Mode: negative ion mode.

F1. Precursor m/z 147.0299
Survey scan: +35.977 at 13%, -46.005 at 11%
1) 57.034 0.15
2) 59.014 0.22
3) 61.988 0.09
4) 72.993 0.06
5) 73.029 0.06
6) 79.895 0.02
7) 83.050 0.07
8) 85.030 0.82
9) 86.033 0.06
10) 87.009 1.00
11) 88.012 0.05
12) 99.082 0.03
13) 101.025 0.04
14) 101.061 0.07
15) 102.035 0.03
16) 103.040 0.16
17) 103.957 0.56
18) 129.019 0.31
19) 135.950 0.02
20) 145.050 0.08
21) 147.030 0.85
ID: Composition C5H7O5-; not identified further. Likely class: Fatty Acyls. (p = 1.00). Retention time: 11 s. Collision energy 30.
Peak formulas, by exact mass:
  57.034 C3H5O-
  59.014 C2H3O2-
  72.993 C2HO3-
  73.029 C3H5O2-
  85.030 C4H5O2-
  87.009 C3H3O3-
  101.025 C4H5O3-
  103.040 C4H7O3-
  129.019 C5H5O4-
  147.030 precursor

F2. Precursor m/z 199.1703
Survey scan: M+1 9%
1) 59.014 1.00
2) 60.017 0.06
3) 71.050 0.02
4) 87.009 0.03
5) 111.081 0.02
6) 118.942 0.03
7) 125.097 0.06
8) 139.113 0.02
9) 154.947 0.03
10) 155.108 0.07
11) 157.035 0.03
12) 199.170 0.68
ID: C12H23O2-; most likely C12H24O2 as [M-H]-. No structure assigned. (p = 0.95). Retention time: 32 s. Collision energy 30.
Possible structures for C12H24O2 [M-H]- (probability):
  Decyl acetate, CCCCCCCCCCOC(C)=O, p=0.29
  Methyl undecanoate, CCCCCCCCCCC(=O)OC, p=0.05
  Ethyl decanoate, CCCCCCCCCC(=O)OCC, p=0.04
  Octyl isobutyrate, CCCCCCCCOC(=O)C(C)C, p=0.03
  other, p=0.59
Peak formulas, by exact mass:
  59.014 C2H3O2-
  125.097 C8H13O-
  155.108 C9H15O2-
  199.170 precursor

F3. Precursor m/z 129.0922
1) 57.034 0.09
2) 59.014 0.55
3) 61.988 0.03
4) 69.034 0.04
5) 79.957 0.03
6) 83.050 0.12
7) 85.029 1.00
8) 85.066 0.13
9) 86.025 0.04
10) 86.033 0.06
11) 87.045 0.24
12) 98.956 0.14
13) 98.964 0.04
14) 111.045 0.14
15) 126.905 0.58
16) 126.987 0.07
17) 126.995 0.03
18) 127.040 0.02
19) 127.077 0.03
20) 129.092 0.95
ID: C7H13O2-; most likely C7H14O2 as [M-H]-. No structure assigned. (p = 0.98). Retention time: 44 s. Collision energy 30.
Possible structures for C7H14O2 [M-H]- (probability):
  Heptanoate, CCCCCCC(=O)O, p=0.06
  5-methylhexanoic acid, CC(C)CCCC(=O)O, p=0.05
  alpha-ethyl valeric acid, CCCC(CC)C(=O)O, p=0.03
  other, p=0.86
Peak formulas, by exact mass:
  57.034 C3H5O-
  59.014 C2H3O2-
  83.050 C5H7O-
  85.029 C4H5O2-
  85.066 C5H9O-
  87.045 C4H7O2-
  129.092 precursor

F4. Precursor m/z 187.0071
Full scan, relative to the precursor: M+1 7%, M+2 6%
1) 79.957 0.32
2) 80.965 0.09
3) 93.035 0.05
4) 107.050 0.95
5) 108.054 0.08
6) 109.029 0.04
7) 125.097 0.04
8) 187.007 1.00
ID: Composition C7H7O4S-; not identified further. (p = 1.00). Retention time: 44 s. Collision energy 30.
Peak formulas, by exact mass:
  80.965 HO3S-
  93.035 C6H5O-
  107.050 C7H7O-
  187.007 precursor

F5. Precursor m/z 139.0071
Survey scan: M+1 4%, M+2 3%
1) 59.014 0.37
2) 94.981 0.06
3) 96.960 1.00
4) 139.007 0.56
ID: Composition C3H7O4S-; not identified further. (p = 0.98). Retention time: 45 s. Collision energy 30.
Peak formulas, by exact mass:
  59.014 C2H3O2-
  94.981 CH3O3S-
  96.960 HO4S-
  139.007 precursor

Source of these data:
Species: Homo sapiens
Instrument: Thermo Q Exactive Orbitrap
Clinical group: treatment-resistant depression
Material: blood serum
Sample metadata: sample source: Blood serum; treatment: D; chromatography: Reversed phase; ACQUITY UPLC BEH C18 (50 x 2.1 mm, 1.7 µm)
Data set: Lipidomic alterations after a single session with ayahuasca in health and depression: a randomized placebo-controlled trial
